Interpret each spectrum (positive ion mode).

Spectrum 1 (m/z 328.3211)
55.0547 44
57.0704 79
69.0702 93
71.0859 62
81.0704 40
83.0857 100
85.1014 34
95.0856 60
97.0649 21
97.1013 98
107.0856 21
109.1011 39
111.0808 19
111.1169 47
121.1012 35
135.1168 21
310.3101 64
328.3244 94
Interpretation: No annotation. tR 6.0 min.

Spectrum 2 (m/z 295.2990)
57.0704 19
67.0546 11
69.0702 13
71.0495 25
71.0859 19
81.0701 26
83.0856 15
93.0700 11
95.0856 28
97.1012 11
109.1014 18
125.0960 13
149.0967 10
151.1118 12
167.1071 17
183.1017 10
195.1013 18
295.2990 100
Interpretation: Best ion formula, uncertain: C20H39O+. Estimated probability 0.63. tR 6.0 min.
Peak assignments: 57.0704 C4H9+; 67.0546 C5H7+; 69.0702 C5H9+; 71.0495 C4H7O+; 71.0859 C5H11+; 81.0701 C6H9+; 83.0856 C6H11+; 93.0700 C7H9+; 95.0856 C7H11+; 97.1012 C7H13+; 109.1014 C8H13+; 295.2990 C20H39O+ precursor

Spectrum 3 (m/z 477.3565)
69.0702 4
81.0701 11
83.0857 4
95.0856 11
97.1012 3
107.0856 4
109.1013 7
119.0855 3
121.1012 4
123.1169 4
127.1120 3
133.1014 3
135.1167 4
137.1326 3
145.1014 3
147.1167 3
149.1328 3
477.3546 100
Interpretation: Best formula C29H48O5 as [M+H]+; not identified further. tR 6.1 min.
Peak assignments: 69.0702 C5H9+; 81.0701 C6H9+; 83.0857 C6H11+; 95.0856 C7H11+; 97.1012 C7H13+; 107.0856 C8H11+; 109.1013 C8H13+; 119.0855 C9H11+; 123.1169 C9H15+; 127.1120 C8H15O+; 137.1326 C10H17+; 145.1014 C11H13+; 147.1167 C11H15+; 149.1328 C11H17+; 477.3546 C29H49O5+ precursor

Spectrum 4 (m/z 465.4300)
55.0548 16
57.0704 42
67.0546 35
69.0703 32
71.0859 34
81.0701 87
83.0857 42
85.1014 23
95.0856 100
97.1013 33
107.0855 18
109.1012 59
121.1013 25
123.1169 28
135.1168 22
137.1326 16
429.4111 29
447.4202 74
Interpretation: The ion is C30H57O3+. Likely class: Fatty Acyls. Estimated probability 0.97. tR 6.1 min.
Peak assignments: 55.0548 C4H7+; 57.0704 C4H9+; 67.0546 C5H7+; 69.0703 C5H9+; 71.0859 C5H11+; 81.0701 C6H9+; 83.0857 C6H11+; 85.1014 C6H13+; 95.0856 C7H11+; 97.1013 C7H13+; 107.0855 C8H11+; 109.1012 C8H13+; 123.1169 C9H15+; 137.1326 C10H17+; 429.4111 C30H53O+ (2 H2O lost); 447.4202 C30H55O2+ (H2O lost)

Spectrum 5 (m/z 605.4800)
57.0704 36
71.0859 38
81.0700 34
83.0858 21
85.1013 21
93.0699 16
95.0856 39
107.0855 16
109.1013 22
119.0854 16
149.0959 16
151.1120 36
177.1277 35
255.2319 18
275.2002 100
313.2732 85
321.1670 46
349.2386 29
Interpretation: The ion is C37H65O6+. Estimated probability 0.94. tR 6.4 min.
Peak assignments: 57.0704 C4H9+; 71.0859 C5H11+; 81.0700 C6H9+; 83.0858 C6H11+; 85.1013 C6H13+; 93.0699 C7H9+; 95.0856 C7H11+; 107.0855 C8H11+; 109.1013 C8H13+; 119.0854 C9H11+; 149.0959 C10H13O+; 151.1120 C10H15O+; 177.1277 C12H17O+; 255.2319 C16H31O2+; 275.2002 C18H27O2+; 313.2732 C19H37O3+; 349.2386 C21H33O4+

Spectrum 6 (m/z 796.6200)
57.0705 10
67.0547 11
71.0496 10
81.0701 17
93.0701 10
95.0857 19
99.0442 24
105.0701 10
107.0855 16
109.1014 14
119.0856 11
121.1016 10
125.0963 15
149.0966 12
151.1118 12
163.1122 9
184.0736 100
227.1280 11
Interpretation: ether phosphatidylcholine; PC O-38:4; C46H86NO7P; [M+H]+. tR 6.8 min.
Peak assignments: 57.0705 C4H9+; 67.0547 C5H7+; 71.0496 C4H7O+; 81.0701 C6H9+; 93.0701 C7H9+; 95.0857 C7H11+; 99.0442 C5H7O2+; 105.0701 C8H9+; 107.0855 C8H11+; 109.1014 C8H13+; 119.0856 C9H11+; 149.0966 C10H13O+; 151.1118 C10H15O+; 163.1122 C11H15O+; 184.0736 C5H15NO4P+; 227.1280 C12H19O4+

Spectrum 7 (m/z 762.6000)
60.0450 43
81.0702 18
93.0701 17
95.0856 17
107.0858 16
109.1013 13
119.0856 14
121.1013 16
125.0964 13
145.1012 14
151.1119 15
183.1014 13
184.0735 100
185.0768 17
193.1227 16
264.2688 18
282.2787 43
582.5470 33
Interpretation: Lipid: PC 34:0 (C42H84NO8P, [M+H]+). tR 6.9 min.
Peak assignments: 60.0450 C2H6NO+; 81.0702 C6H9+; 93.0701 C7H9+; 95.0856 C7H11+; 107.0858 C8H11+; 109.1013 C8H13+; 119.0856 C9H11+; 145.1012 C11H13+; 151.1119 C10H15O+; 183.1014 C10H15O3+; 184.0735 C5H15NO4P+; 193.1227 C12H17O2+; 264.2688 C18H34N+; 282.2787 C18H36NO+; 582.5470 C36H72NO4+

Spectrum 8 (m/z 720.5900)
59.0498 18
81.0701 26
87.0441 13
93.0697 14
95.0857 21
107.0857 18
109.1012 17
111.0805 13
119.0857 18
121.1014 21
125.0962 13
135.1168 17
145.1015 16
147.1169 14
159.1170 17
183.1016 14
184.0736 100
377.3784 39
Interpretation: [M+H]+ of PC O-32:0, C40H82NO7P (rule-based lipid annotation). Only the total of carbons and double bonds is known. tR 7.2 min.
Peak assignments: 59.0498 C3H7O+; 81.0701 C6H9+; 87.0441 C4H7O2+; 93.0697 C7H9+; 95.0857 C7H11+; 107.0857 C8H11+; 109.1012 C8H13+; 111.0805 C7H11O+; 119.0857 C9H11+; 145.1015 C11H13+; 147.1169 C11H15+; 159.1170 C12H15+; 183.1016 C10H15O3+; 184.0736 C5H15NO4P+; 377.3784 C26H49O+

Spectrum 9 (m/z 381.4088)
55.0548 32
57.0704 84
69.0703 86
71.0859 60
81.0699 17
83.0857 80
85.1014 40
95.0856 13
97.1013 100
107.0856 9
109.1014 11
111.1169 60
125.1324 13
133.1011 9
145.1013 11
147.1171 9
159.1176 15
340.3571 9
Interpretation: The ion is C26H53O+. Estimated probability 0.99. tR 7.4 min.
Peak assignments: 55.0548 C4H7+; 57.0704 C4H9+; 69.0703 C5H9+; 71.0859 C5H11+; 81.0699 C6H9+; 83.0857 C6H11+; 85.1014 C6H13+; 95.0856 C7H11+; 97.1013 C7H13+; 109.1014 C8H13+; 111.1169 C8H15+; 125.1324 C9H17+

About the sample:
Organism or sample type: Homo sapiens
Acquired on: Q Exactive
Study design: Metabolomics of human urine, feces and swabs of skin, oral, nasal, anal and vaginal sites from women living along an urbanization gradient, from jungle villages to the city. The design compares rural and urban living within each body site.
Method: C18 positive ESI, Q Exactive
Clinical group: healthy
Material: vagina
Extract: ethanol-water (9:1)
Project: Amerindians UrbanizationGradient
Keywords: feces, urine, skin, urban
